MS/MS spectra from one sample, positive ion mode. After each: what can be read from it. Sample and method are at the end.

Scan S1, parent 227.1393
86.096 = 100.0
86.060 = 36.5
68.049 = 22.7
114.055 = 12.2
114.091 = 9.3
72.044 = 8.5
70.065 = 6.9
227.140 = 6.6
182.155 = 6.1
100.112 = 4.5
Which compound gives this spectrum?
Level 3: C11H18N2O3 | [M+H]+ | cyclo(L-Leu-L-4-Hyp) or isomer | CC(C)CC1NC(=O)C2CC(O)CN2C1=O. Belongs to Organic acids and derivatives / Carboxylic acids and derivatives. RT 5.4 min.

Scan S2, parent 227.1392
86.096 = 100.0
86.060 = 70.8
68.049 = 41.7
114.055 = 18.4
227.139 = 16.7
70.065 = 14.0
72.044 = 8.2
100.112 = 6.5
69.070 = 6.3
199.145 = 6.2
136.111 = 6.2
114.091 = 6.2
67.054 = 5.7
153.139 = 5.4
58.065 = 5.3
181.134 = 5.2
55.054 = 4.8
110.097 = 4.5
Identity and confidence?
Formula C11H18N2O3, ion [M+H]+. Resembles cyclo(L-Leu-L-4-Hyp) (CC(C)CC1NC(=O)C2CC(O)CN2C1=O) but not peak for peak; possibly an isomer. Class: Organic acids and derivatives > Carboxylic acids and derivatives. RT 5.3 min.

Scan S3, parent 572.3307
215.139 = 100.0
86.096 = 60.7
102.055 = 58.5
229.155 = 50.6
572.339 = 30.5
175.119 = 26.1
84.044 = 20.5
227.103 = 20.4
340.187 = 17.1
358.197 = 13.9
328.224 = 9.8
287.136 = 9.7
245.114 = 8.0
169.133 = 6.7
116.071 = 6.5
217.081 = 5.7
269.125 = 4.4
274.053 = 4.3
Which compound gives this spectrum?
C26H46N5O9+; most likely C26H45N5O9 as [M+H]+. No structure assigned. Confidence 0.98. RT 3.9 min.

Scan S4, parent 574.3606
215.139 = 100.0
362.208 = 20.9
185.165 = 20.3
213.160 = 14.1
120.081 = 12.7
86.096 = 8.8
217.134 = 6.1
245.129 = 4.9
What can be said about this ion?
Fragment formulas: 362.208 C19H28N3O4+, 215.139 C10H19N2O3+. C30H48N5O6+; most likely C30H47N5O6 as [M+H]+. No structure assigned. Likely class: Polypeptides. Confidence 0.99. RT 5.3 min.

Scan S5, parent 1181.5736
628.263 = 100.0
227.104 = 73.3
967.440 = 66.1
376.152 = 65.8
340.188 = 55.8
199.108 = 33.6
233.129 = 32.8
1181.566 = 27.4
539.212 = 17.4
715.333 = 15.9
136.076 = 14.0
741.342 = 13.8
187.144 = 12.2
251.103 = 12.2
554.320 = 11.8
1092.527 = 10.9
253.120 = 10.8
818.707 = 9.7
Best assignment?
Unknown. RT 5.0 min.

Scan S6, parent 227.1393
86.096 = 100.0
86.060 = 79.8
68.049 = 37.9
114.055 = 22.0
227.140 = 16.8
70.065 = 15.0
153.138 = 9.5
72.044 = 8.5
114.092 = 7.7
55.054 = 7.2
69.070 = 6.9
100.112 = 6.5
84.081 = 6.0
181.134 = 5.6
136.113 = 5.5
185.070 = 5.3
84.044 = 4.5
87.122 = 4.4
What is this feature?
Marker ions: 86.096 leucine/isoleucine immonium. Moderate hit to cyclo(L-Leu-L-4-Hyp), CC(C)CC1NC(=O)C2CC(O)CN2C1=O; C11H18N2O3 as [M+H]+. The formula is firmer than the structure. Compound class: Carboxylic acids and derivatives. RT 5.2 min.

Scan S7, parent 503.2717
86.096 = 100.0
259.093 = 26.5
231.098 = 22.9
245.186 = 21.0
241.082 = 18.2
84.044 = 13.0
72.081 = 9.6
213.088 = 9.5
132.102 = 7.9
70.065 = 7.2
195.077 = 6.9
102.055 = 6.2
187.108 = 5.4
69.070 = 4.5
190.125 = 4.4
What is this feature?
C22H39N4O9+; most likely C22H38N4O9 as [M+H]+. No structure assigned. Likely class: Polypeptides. Confidence 0.99. RT 3.9 min.

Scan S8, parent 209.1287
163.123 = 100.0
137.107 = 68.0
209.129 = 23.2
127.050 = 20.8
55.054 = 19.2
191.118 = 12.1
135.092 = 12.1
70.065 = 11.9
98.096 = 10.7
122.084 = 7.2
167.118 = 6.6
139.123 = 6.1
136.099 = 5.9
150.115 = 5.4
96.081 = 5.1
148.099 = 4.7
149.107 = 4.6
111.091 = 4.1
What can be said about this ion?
Ion formula C11H17N2O2+; adduct and structure open. Confidence 1.00. RT 4.6 min.

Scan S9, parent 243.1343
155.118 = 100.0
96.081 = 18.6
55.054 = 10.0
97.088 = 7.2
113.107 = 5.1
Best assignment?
Ion formula C11H19N2O4+; adduct and structure open. Likely class: Carboxylic acids and derivatives. Confidence 0.99. RT 4.3 min.

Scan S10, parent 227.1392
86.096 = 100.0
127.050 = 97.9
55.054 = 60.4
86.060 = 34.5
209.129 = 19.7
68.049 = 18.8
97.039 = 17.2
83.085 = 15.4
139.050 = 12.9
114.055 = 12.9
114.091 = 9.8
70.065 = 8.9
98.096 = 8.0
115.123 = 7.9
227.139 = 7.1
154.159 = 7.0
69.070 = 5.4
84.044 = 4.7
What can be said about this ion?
Main product ions: 127.050 C5H7N2O2+, 86.096 C5H12N+, 55.054 C4H7+. C11H19N2O3+; most likely C11H18N2O3 as [M+H]+. No structure assigned. Likely class: Carboxylic acids and derivatives. Confidence 0.94. RT 5.0 min.
Structure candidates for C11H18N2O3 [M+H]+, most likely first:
- 19% CC(C)CC1NC(=O)C2C(O)CCN2C1=O
- 8% cyclo(2-Hydroxy-Pro-Leu), CC(C)CC1NC(=O)C2(O)CCCN2C1=O
- 7% cyclo(L-Leu-L-4-Hyp), CC(C)CC1NC(=O)C2CC(O)CN2C1=O
- 7% CCC(C)C1NC(=O)C2C(O)CCN2C1=O
- 6% CC(C)CC1N=C(O)C2CCC(O)N2C1=O
- 53% other

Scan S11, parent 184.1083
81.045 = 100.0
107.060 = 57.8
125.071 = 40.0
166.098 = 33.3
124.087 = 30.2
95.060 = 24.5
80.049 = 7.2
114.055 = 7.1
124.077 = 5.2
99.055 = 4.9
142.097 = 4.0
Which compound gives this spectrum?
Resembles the [M+H]+ spectrum of Histidinol (NC(CO)Cc1cnc[nH]1, m/z 142.0975); the precursor differs by +C2H2O. That gives C8H13N3O2 ([M+H]+). The link is tentative. RT 4.7 min.

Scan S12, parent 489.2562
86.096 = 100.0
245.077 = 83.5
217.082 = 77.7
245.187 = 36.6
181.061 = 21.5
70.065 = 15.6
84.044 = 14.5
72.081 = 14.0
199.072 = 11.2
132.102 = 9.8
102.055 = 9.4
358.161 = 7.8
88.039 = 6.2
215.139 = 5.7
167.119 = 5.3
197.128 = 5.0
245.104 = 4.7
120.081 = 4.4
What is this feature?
C21H37N4O9+; most likely C21H36N4O9 as [M+H]+. No structure assigned. Likely class: Polypeptides. Confidence 0.99. RT 4.1 min.

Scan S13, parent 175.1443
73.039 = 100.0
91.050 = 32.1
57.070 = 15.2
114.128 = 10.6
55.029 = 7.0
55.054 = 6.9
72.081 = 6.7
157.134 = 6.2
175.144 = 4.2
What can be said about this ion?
C8H19N2O2+; most likely C8H18N2O2 as [M+H]+. No structure assigned. Confidence 0.96. RT 4.2 min.

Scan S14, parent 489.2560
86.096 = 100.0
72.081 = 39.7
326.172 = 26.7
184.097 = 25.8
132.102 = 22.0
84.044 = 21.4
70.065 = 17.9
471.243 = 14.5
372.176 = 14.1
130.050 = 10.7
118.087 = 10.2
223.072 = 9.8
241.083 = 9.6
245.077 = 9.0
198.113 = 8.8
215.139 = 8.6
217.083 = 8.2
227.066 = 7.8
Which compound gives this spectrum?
Assigned ions: 184.097 C9H14NO3+, 132.102 C6H14NO2+, 86.096 C5H12N+, 72.081 C4H10N+. C21H37N4O9+; most likely C21H36N4O9 as [M+H]+. No structure assigned. Likely class: Carboxylic acids and derivatives. Confidence 0.96. RT 4.0 min.

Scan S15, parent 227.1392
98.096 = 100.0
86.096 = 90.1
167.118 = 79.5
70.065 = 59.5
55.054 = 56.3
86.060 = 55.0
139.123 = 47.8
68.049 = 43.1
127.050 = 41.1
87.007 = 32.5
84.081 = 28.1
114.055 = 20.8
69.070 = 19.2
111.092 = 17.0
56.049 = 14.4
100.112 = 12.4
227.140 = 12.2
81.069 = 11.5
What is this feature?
Main product ions: 167.118 C9H15N2O+, 98.096 C6H12N+, 86.096 C5H12N+, 70.065 C4H8N+. C11H19N2O3+; most likely C11H18N2O3 as [M+H]+. No structure assigned. Confidence 0.93. RT 4.4 min.

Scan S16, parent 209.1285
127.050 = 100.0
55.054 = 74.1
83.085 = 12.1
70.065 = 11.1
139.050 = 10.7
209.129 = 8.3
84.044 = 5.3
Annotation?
Main product ions: 127.050 C5H7N2O2+, 83.085 C6H11+, 70.065 C4H8N+, 55.054 C4H7+. Ion formula C11H17N2O2+; adduct and structure open. Confidence 0.93. RT 5.0 min.

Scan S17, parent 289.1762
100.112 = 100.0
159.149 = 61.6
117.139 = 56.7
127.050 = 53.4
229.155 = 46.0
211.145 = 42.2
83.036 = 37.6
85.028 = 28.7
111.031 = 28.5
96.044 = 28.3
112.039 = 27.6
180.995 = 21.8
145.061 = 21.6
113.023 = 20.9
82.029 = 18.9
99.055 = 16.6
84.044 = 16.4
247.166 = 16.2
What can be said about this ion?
C13H25N2O5+; most likely C13H24N2O5 as [M+H]+. No structure assigned. Confidence 0.91. RT 5.3 min.

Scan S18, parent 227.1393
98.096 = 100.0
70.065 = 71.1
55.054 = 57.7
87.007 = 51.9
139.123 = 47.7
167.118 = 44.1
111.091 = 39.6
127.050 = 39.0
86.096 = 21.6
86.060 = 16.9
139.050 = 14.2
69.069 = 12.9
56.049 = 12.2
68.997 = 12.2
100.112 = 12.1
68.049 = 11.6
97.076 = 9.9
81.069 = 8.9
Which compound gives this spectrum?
C11H19N2O3+; most likely C11H18N2O3 as [M+H]+. No structure assigned. Confidence 0.93. RT 4.6 min.

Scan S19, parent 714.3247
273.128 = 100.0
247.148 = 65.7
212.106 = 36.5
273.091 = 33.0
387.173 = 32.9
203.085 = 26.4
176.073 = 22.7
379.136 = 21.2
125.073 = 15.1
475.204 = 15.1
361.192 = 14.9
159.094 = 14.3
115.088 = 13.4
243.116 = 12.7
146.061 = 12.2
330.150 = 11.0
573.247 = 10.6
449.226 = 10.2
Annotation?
Unassigned. RT 5.5 min.

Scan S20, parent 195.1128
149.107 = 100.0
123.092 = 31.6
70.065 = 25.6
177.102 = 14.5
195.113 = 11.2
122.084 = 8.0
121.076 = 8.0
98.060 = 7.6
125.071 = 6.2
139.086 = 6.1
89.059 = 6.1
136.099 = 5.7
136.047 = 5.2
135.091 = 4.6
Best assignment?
Ion formula C10H15N2O2+; adduct and structure open. Confidence 0.99. RT 4.3 min.

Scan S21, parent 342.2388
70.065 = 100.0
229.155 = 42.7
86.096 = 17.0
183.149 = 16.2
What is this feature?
Peaks explained: 229.155 C11H21N2O3+, 70.065 C4H8N+. Putatively diprotin A (C17H31N3O4, [M+H]+): CCC(C)C(N)C(=O)N1CCCC1C(=O)NC(C(=O)O)C(C)CC Isomers are not excluded. Belongs to Organic acids and derivatives / Carboxylic acids and derivatives. RT 4.1 min.

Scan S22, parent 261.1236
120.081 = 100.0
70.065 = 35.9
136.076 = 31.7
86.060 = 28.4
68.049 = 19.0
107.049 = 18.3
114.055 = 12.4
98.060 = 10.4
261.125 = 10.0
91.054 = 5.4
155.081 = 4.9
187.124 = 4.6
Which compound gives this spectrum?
Main product ions: 120.081 C8H10N+, 70.065 C4H8N+. C14H17N2O3+; most likely C14H16N2O3 as [M+H]+. No structure assigned. Likely class: Carboxylic acids and derivatives. Confidence 0.94. RT 4.8 min.
Structure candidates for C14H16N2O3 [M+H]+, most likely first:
- 30% cyclo(Phe-4-Hyp), O=C1C(Cc2ccccc2)N=C(O)C2CC(O)CN12
- 27% cyclo(tyrosyl-prolyl), O=C1NC(Cc2ccc(O)cc2)C(=O)N2CCCC12
- 9% cyclo(-L-Phe-D-6-Hyp), O=C1C(Cc2ccccc2)N=C(O)C2(O)CCCN12
- 3% O=C1NC(Cc2ccccc2)C(=O)N2CCC(O)C12
- 31% other

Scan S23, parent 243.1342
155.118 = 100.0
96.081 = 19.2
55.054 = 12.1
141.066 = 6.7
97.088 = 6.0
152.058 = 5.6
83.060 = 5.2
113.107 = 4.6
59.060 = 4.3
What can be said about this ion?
Ion formula C11H19N2O4+; adduct and structure open. Likely class: Carboxylic acids and derivatives. Confidence 0.99. RT 4.2 min.

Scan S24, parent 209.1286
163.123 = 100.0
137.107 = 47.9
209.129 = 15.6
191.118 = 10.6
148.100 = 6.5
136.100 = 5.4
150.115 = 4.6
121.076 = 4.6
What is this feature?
Peaks explained: 191.118 C11H15N2O+, 163.123 C10H15N2+, 137.107 C8H13N2+. Ion formula C11H17N2O2+; adduct and structure open. Confidence 1.00. RT 4.7 min.

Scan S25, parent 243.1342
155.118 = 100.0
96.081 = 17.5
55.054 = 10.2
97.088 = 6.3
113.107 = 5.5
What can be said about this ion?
Fragment formulas: 155.118 C8H15N2O+, 96.081 C6H10N+. Ion formula C11H19N2O4+; adduct and structure open. Likely class: Carboxylic acids and derivatives. Confidence 0.99. RT 4.4 min.

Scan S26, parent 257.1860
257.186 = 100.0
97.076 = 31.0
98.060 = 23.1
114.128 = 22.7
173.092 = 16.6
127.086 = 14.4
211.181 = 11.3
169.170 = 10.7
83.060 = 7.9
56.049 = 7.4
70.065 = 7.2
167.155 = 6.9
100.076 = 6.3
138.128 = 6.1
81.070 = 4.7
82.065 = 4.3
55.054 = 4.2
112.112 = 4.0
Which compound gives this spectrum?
Peaks explained: 173.092 C7H13N2O3+, 114.128 C7H16N+, 98.060 C5H8NO+, 97.076 C5H9N2+. Ion formula C13H25N2O3+; adduct and structure open. Confidence 0.98. RT 4.7 min.

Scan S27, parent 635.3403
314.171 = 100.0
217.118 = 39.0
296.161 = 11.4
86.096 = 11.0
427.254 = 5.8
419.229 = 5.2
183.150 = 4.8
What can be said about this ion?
Fragments: 314.171 C14H24N3O5+, 296.161 C14H22N3O4+, 217.118 C9H17N2O4+. C30H47N6O9+; most likely C30H46N6O9 as [M+H]+. No structure assigned. Likely class: Polypeptides. Confidence 0.94. RT 3.9 min.
Structure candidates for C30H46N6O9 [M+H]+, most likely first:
- 13% CC(C)CC(NC(=O)C1CCCN1C(=O)C1CCC(=O)N1)C(=O)N1CCCC1C(=O)N1CCCC1C(=O)NC(C(=O)O)C(C)O (in silico)
- 3% CCC(C)C(NC(=O)C1CCCN1C(=O)C1CCC(=O)N1)C(=O)N1CCCC1C(=O)N1CCCC1C(=O)NC(C(=O)O)C(C)O (in silico)
- 84% other

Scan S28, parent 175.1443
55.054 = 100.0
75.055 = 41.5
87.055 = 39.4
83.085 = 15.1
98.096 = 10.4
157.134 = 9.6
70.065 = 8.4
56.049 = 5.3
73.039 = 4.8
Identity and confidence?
Peaks explained: 75.055 C2H7N2O+, 55.054 C4H7+. C8H19N2O2+; most likely C8H18N2O2 as [M+H]+. No structure assigned. Confidence 0.99. RT 4.0 min.

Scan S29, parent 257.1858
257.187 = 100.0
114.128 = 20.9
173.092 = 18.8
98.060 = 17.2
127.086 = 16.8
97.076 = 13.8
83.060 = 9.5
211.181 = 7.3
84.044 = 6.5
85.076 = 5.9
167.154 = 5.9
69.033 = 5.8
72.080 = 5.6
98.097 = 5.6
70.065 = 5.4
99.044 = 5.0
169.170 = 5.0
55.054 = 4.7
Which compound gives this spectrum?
Fragments: 173.092 C7H13N2O3+, 127.086 C6H11N2O+, 114.128 C7H16N+, 98.060 C5H8NO+. Ion formula C13H25N2O3+; adduct and structure open. Confidence 0.98. RT 4.6 min.

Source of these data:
Species: Amycolatopsis japonicum
Mass spectrometer: Orbitrap ID-X
Preparation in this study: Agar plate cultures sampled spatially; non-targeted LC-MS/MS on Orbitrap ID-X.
Setting: agar plate
Title: Spatial Metabolomics of Amycolatopsis japonicum and different soil strain interactions
